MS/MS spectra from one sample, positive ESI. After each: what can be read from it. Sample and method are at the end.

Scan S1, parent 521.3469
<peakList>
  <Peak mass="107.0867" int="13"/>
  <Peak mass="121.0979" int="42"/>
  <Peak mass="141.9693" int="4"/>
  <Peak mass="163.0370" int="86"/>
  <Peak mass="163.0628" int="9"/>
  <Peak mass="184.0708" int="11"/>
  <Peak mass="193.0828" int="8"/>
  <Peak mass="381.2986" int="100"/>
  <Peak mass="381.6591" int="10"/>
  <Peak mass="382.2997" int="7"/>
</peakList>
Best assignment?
Unassigned. Eluted at 9.5 min.

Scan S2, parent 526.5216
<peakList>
  <Peak mass="43.0532" int="18" ion="C3H7+"/>
  <Peak mass="57.0692" int="34" ion="C4H9+"/>
  <Peak mass="70.0643" int="10"/>
  <Peak mass="71.0851" int="23" ion="C5H11+"/>
  <Peak mass="85.1011" int="4" ion="C6H13+"/>
  <Peak mass="88.0753" int="49"/>
  <Peak mass="102.0904" int="7"/>
  <Peak mass="106.0854" int="10"/>
  <Peak mass="270.2791" int="32" ion="C17H36NO+"/>
  <Peak mass="283.2631" int="100" ion="C18H35O2+"/>
</peakList>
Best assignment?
The ion is C33H68NO3+. Eluted at 9.5 min.

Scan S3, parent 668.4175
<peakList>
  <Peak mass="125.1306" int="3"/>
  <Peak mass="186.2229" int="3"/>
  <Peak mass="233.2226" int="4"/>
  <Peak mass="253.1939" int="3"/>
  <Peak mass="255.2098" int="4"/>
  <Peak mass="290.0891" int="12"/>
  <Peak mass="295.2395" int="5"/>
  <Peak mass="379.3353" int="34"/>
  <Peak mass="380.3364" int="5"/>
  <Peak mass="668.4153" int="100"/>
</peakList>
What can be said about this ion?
Unknown. Eluted at 9.5 min.

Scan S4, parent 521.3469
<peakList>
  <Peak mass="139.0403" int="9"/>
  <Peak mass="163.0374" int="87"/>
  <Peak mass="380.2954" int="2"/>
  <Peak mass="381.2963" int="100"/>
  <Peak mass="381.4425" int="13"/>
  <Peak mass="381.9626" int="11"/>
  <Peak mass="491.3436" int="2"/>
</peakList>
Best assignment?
Unknown. Eluted at 9.5 min.

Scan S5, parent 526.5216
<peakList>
  <Peak mass="43.0534" int="12" ion="C3H7+"/>
  <Peak mass="57.0693" int="26" ion="C4H9+"/>
  <Peak mass="70.0645" int="10"/>
  <Peak mass="71.0852" int="17" ion="C5H11+"/>
  <Peak mass="85.1008" int="6" ion="C6H13+"/>
  <Peak mass="88.0754" int="50"/>
  <Peak mass="102.0904" int="5"/>
  <Peak mass="106.0859" int="8"/>
  <Peak mass="270.2792" int="42" ion="C17H36NO+"/>
  <Peak mass="283.2636" int="100" ion="C18H35O2+"/>
</peakList>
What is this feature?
The ion is C33H68NO3+. Eluted at 9.6 min.

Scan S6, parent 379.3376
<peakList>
  <Peak mass="57.0691" int="39" ion="C4H9+"/>
  <Peak mass="69.0689" int="100" ion="C5H9+"/>
  <Peak mass="83.0859" int="16" ion="C6H11+"/>
  <Peak mass="95.0838" int="18"/>
  <Peak mass="109.1003" int="12" ion="C8H13+"/>
  <Peak mass="121.1009" int="13" ion="C9H13+"/>
  <Peak mass="145.1014" int="15" ion="C11H13+"/>
  <Peak mass="157.1029" int="11"/>
  <Peak mass="159.1154" int="14" ion="C12H15+"/>
  <Peak mass="213.1621" int="10" ion="C16H21+ (C12H22 lost)"/>
</peakList>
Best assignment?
The ion is C28H43+. Class: Steroids and steroid derivatives. Eluted at 9.4 min.
Possible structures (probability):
- Ergosterol, CC(C)C(C)C=CC(C)C1CCC2C3=CC=C4CC(O)CCC4(C)C3CCC21C as [M+H-H2O]+ 26%
- CC(C)C(C)C=CC(C)C1CCC2C3C(O)C=C4CC(O)CCC4(C)C3CCC12C as [M+H-2H2O]+ 8%
- CC1=C(C=CC2=CCCC3(C)C2CCC3C(C)C=CC(C)C(C)C)CC(O)CC1 as [M+H-H2O]+ 4%
- ergosta-7,22-diene-3beta,6beta-diol, CC(C)C(C)C=CC(C)C1CCC2C3=CC(O)C4CC(O)CCC4(C)C3CCC21C as [M+H-2H2O]+ 3%
- other 59%

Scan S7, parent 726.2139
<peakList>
  <Peak mass="196.1115" int="77"/>
  <Peak mass="319.1426" int="12"/>
  <Peak mass="416.0672" int="26"/>
  <Peak mass="417.0749" int="9"/>
  <Peak mass="571.1388" int="100"/>
  <Peak mass="572.1468" int="15"/>
  <Peak mass="626.1299" int="7" ion="C32H19F3N5O6+ (CH12N2O3 lost)"/>
  <Peak mass="708.2000" int="12" ion="C33H29F3N7O8+ (H2O lost)"/>
  <Peak mass="709.2117" int="23" ion="C33H30F3N7O8+•"/>
  <Peak mass="726.2139" int="28" ion="precursor"/>
</peakList>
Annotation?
Formula C33H30F3N7O9 ([M+H]+), rings plus double bonds: 21. No structure assigned. Eluted at 9.5 min.

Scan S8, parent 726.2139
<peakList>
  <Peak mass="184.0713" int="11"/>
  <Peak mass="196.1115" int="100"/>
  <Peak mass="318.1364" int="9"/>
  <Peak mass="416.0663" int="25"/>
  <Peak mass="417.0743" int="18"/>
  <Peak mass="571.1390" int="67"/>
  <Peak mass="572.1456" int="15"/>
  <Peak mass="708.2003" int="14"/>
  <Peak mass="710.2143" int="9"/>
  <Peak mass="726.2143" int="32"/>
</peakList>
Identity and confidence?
Unknown. Eluted at 9.5 min.

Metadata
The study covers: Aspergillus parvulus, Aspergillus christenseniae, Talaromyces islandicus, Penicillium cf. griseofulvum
MS platform: 6545 Q-TOF LC/MS
Study: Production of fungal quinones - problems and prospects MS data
